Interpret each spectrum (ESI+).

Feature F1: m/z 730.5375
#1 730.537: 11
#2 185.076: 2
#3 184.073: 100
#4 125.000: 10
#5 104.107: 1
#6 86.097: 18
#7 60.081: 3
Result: Level 3: PC 32:2 | C40H76NO8P | [M+H]+. Only the total of carbons and double bonds is known. RT 11.7 min.
Peaks:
- m/z 730.537 C40H77NO8P+ (precursor)
- m/z 184.073 C5H15NO4P+
- m/z 125.000 C2H6O4P+
- m/z 86.097 C5H12N+

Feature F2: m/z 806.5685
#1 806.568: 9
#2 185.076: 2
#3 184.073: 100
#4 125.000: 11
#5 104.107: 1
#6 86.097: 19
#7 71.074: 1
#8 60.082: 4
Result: Lipid: PC 38:6 (C46H80NO8P, [M+H]+). Only the total of carbons and double bonds is known. RT 11.7 min.
Peaks:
- m/z 806.568 C46H81NO8P+ (precursor)
- m/z 184.073 C5H15NO4P+
- m/z 125.000 C2H6O4P+
- m/z 86.097 C5H12N+

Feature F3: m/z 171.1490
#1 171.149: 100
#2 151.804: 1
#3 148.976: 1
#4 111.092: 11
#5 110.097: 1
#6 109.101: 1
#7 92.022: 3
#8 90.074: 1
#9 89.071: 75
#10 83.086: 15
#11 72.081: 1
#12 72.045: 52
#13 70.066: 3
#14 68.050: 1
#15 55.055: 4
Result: Likely formula C9H18N2O ([M+H]+, ion C9H19N2O+). RT 11.7 min.
Peaks:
- m/z 171.149 C9H19N2O+ (precursor)
- m/z 111.092 C6H11N2+ (C3H8O lost)
- m/z 89.071 C3H9N2O+ (C6H10 lost)
- m/z 83.086 C6H11+ (C3H8N2O lost)
- m/z 72.045 C3H6NO+ (C6H13N lost)
- m/z 55.055 C4H7+
Ranked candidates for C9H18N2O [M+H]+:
- 3-Cyclohexyl-1,1-dimethylurea, CN(C)C(=O)NC1CCCCC1, p=0.28
- none of these, p=0.72

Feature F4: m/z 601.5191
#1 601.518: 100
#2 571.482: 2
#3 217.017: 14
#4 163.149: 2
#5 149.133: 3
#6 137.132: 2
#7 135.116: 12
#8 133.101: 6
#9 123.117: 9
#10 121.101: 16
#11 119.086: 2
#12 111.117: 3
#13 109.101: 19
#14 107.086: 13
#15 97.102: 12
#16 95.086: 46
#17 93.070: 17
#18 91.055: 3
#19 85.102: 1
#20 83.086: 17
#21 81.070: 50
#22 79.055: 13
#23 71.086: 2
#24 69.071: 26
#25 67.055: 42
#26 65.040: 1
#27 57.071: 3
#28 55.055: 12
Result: Likely formula C39H70O5 ([M+H-H2O]+, ion C39H69O4+). Likely class: Glycerolipids. RT 11.8 min.
Peaks:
- m/z 601.518 C39H69O4+ (precursor)
- m/z 163.149 C12H19+
- m/z 149.133 C11H17+
- m/z 137.132 C10H17+
- m/z 135.116 C10H15+
- m/z 133.101 C10H13+
- m/z 123.117 C9H15+
- m/z 121.101 C9H13+
- m/z 111.117 C8H15+
- m/z 109.101 C8H13+
- m/z 107.086 C8H11+
- m/z 97.102 C7H13+
- m/z 95.086 C7H11+
- m/z 93.070 C7H9+
- m/z 91.055 C7H7+
- m/z 83.086 C6H11+
- m/z 81.070 C6H9+
- m/z 79.055 C6H7+
- m/z 69.071 C5H9+
- m/z 67.055 C5H7+
- m/z 57.071 C4H9+
- m/z 55.055 C4H7+

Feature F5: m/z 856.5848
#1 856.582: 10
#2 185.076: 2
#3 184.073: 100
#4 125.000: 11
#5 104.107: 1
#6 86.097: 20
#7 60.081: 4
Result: Level 3: PC 42:9 | C50H82NO8P | [M+H]+. RT 11.8 min.
Peaks:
- m/z 856.582 C50H83NO8P+ (precursor)
- m/z 184.073 C5H15NO4P+
- m/z 125.000 C2H6O4P+
- m/z 86.097 C5H12N+
- m/z 60.081 C3H10N+

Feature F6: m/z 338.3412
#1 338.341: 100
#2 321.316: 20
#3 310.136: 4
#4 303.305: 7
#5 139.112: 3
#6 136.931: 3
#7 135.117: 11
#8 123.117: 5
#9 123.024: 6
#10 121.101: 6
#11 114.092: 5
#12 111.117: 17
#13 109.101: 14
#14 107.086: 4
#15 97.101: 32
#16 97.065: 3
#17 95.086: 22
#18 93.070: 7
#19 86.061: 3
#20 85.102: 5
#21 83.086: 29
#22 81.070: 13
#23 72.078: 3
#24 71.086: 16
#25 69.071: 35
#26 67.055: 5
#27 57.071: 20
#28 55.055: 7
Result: C22H43NO, [M+H]+: FA 22:1 amide or an isomer (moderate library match). RT 11.8 min.
Peaks:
- m/z 338.341 C22H44NO+ (precursor)
- m/z 321.316 C22H41O+ (NH3 lost)
- m/z 303.305 C22H39+ (H2O + NH3 lost)
- m/z 139.112 C9H15O+
- m/z 135.117 C10H15+
- m/z 123.117 C9H15+
- m/z 121.101 C9H13+
- m/z 114.092 C6H12NO+
- m/z 111.117 C8H15+
- m/z 109.101 C8H13+
- m/z 107.086 C8H11+
- m/z 97.101 C7H13+
- m/z 97.065 C6H9O+
- m/z 95.086 C7H11+
- m/z 93.070 C7H9+
- m/z 86.061 C4H8NO+
- m/z 85.102 C6H13+
- m/z 83.086 C6H11+
- m/z 81.070 C6H9+
- m/z 71.086 C5H11+
- m/z 69.071 C5H9+
- m/z 67.055 C5H7+
- m/z 57.071 C4H9+
- m/z 55.055 C4H7+

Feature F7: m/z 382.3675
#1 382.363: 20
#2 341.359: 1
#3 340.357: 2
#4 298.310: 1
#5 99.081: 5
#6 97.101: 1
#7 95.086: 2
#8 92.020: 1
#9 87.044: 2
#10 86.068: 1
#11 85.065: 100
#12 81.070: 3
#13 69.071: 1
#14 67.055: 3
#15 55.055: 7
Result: Ion formula C24H48NO2+; adduct and structure open. RT 11.8 min.
Peaks:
- m/z 99.081 C6H11O+
- m/z 85.065 C5H9O+
- m/z 55.055 C4H7+

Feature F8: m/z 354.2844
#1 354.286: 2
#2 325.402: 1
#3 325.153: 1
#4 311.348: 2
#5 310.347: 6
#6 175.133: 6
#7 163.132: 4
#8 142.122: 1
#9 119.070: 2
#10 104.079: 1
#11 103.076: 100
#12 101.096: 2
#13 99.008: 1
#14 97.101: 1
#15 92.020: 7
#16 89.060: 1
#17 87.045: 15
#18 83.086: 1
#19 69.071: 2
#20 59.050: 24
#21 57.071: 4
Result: Likely formula C17H36O6 ([M+NH4]+, ion C17H40NO6+). Likely class: Organooxygen compounds. RT 11.8 min.
Peaks:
- m/z 354.286 C17H40NO6+ (precursor)
- m/z 175.133 C9H19O3+
- m/z 103.076 C5H11O2+
- m/z 87.045 C4H7O2+
- m/z 59.050 C3H7O+
Ranked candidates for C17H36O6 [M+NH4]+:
- CCCCOCCOCCOCOCCOCCOCCCC, p=0.42
- none of these, p=0.58

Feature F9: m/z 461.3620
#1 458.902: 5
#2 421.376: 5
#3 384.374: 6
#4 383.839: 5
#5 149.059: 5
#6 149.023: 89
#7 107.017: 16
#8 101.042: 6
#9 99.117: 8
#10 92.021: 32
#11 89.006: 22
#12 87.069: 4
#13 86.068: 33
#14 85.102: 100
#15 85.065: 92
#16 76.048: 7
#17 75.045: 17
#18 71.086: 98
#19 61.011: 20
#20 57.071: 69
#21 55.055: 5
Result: Likely formula C29H48O4 ([M+H]+, ion C29H49O4+). RT 11.8 min.
Peaks:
- m/z 149.059 C9H9O2+
- m/z 149.023 C8H5O3+
- m/z 99.117 C7H15+
- m/z 85.102 C6H13+
- m/z 85.065 C5H9O+
- m/z 75.045 C3H7O2+
- m/z 71.086 C5H11+
- m/z 57.071 C4H9+
- m/z 55.055 C4H7+

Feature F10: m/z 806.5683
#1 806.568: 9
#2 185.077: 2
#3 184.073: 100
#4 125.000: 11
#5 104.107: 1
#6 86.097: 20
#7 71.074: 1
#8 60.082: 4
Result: Lipid: PC 38:6 (C46H80NO8P, [M+H]+). RT 11.8 min.
Peaks:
- m/z 806.568 C46H81NO8P+ (precursor)
- m/z 184.073 C5H15NO4P+
- m/z 125.000 C2H6O4P+
- m/z 86.097 C5H12N+
- m/z 60.082 C3H10N+

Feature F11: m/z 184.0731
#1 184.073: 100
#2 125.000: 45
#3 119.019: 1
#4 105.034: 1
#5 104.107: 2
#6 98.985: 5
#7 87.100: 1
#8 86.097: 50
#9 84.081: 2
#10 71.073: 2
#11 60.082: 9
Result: Ion formula C5H15NO4P+; adduct and structure open. May be an in-source fragment. RT 11.9 min.
Peaks:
- m/z 184.073 C5H15NO4P+ (precursor)
- m/z 125.000 C2H6O4P+ (C3H9N lost)
- m/z 98.985 H4O4P+ (C5H11N lost)
- m/z 86.097 C5H12N+ (H3PO4 lost)
- m/z 60.082 C3H10N+

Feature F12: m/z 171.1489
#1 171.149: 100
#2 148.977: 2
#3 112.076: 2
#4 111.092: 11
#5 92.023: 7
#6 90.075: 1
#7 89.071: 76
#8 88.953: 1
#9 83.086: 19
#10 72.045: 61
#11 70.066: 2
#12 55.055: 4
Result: Likely formula C9H18N2O ([M+H]+, ion C9H19N2O+). RT 11.9 min.
Peaks:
- m/z 171.149 C9H19N2O+ (precursor)
- m/z 111.092 C6H11N2+ (C3H8O lost)
- m/z 89.071 C3H9N2O+ (C6H10 lost)
- m/z 83.086 C6H11+ (C3H8N2O lost)
- m/z 72.045 C3H6NO+ (C6H13N lost)
- m/z 55.055 C4H7+
Ranked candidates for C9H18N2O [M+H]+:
- 3-Cyclohexyl-1,1-dimethylurea, CN(C)C(=O)NC1CCCCC1, p=0.28
- none of these, p=0.72

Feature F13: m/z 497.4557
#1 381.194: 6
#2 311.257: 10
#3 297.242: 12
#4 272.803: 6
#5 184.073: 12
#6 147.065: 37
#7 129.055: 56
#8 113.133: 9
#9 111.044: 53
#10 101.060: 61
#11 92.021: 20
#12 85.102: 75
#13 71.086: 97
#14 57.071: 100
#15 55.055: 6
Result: Ion formula C31H61O4+; adduct and structure open. RT 11.9 min.
Peaks:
- m/z 147.065 C6H11O4+
- m/z 129.055 C6H9O3+
- m/z 113.133 C8H17+
- m/z 111.044 C6H7O2+
- m/z 101.060 C5H9O2+
- m/z 85.102 C6H13+
- m/z 71.086 C5H11+
- m/z 57.071 C4H9+
- m/z 55.055 C4H7+

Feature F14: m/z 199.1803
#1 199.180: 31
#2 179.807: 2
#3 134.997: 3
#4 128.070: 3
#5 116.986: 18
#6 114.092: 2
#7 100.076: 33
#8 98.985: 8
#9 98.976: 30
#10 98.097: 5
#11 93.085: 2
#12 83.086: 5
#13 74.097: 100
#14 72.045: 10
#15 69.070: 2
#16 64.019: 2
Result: Likely formula C11H22N2O ([M+H]+, ion C11H23N2O+). RT 11.9 min.
Peaks:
- m/z 199.180 C11H23N2O+ (precursor)
- m/z 100.076 C5H10NO+ (C6H13N lost)
- m/z 98.097 C6H12N+
- m/z 83.086 C6H11+
- m/z 74.097 C4H12N+
- m/z 72.045 C3H6NO+
Ranked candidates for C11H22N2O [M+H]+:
- 3-cyclohexyl-1,1-diethylurea, CCN(CC)C(=O)NC1CCCCC1, p=0.13
- none of these, p=0.87

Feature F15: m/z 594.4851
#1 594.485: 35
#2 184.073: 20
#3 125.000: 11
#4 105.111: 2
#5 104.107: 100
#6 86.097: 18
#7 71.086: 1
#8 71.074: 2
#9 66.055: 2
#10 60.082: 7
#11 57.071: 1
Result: Ion formula C32H69NO6P+; adduct and structure open. RT 11.9 min.
Peaks:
- m/z 594.485 C32H69NO6P+ (precursor)
- m/z 184.073 C5H15NO4P+
- m/z 125.000 C2H6O4P+
- m/z 104.107 C5H14NO+
- m/z 86.097 C5H12N+
- m/z 60.082 C3H10N+

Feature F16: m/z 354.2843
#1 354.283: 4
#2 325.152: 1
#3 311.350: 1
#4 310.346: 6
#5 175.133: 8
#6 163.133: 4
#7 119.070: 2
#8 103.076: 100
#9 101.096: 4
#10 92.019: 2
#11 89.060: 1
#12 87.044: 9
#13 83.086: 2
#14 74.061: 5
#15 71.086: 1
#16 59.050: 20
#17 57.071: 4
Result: Likely formula C17H36O6 ([M+NH4]+, ion C17H40NO6+). Likely class: Organooxygen compounds. RT 11.9 min.
Peaks:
- m/z 354.283 C17H40NO6+ (precursor)
- m/z 175.133 C9H19O3+
- m/z 103.076 C5H11O2+
- m/z 87.044 C4H7O2+
- m/z 59.050 C3H7O+
- m/z 57.071 C4H9+
Ranked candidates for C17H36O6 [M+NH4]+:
- CCCCOCCOCCOCOCCOCCOCCCC, p=0.42
- none of these, p=0.58

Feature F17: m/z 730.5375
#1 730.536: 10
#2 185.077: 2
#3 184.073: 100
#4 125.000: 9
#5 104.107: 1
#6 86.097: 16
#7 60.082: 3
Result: PC 32:2, C40H76NO8P, [M+H]+; phosphatidylcholine by its class-specific fragments. Sum composition; the individual chains are not resolved. RT 12.0 min.
Peaks:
- m/z 730.536 C40H77NO8P+ (precursor)
- m/z 184.073 C5H15NO4P+
- m/z 125.000 C2H6O4P+
- m/z 86.097 C5H12N+

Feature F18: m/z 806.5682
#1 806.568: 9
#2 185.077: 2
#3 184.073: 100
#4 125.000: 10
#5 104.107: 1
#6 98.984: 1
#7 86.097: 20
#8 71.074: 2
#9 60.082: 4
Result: phosphatidylcholine; PC 38:6; C46H80NO8P; [M+H]+. Only the total of carbons and double bonds is known. RT 12.0 min.
Peaks:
- m/z 806.568 C46H81NO8P+ (precursor)
- m/z 184.073 C5H15NO4P+
- m/z 125.000 C2H6O4P+
- m/z 86.097 C5H12N+
- m/z 60.082 C3H10N+

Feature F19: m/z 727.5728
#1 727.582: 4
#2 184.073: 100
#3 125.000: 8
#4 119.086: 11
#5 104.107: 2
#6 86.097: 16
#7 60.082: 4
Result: Fragments are those of a sphingomyelin. Mass fits SM 36:3;O2, C41H79N2O6P, as [M+H]+. RT 12.0 min.
Peaks:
- m/z 727.582 C41H80N2O6P+ (precursor)
- m/z 184.073 C5H15NO4P+
- m/z 125.000 C2H6O4P+
- m/z 119.086 C9H11+
- m/z 86.097 C5H12N+

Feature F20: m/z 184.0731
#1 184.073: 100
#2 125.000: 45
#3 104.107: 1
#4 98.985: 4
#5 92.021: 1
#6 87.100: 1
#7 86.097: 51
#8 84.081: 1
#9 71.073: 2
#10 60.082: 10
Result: Ion formula C5H15NO4P+; adduct and structure open. May be an in-source fragment. RT 12.0 min.
Peaks:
- m/z 184.073 C5H15NO4P+ (precursor)
- m/z 125.000 C2H6O4P+ (C3H9N lost)
- m/z 98.985 H4O4P+ (C5H11N lost)
- m/z 86.097 C5H12N+ (H3PO4 lost)
- m/z 60.082 C3H10N+

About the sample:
Sample origin: Homo sapiens
Instrument: Q-Exactive MS
Study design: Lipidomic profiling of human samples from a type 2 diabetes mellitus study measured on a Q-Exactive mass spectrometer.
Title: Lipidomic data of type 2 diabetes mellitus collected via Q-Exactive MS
Keywords: metabolomics
MassIVE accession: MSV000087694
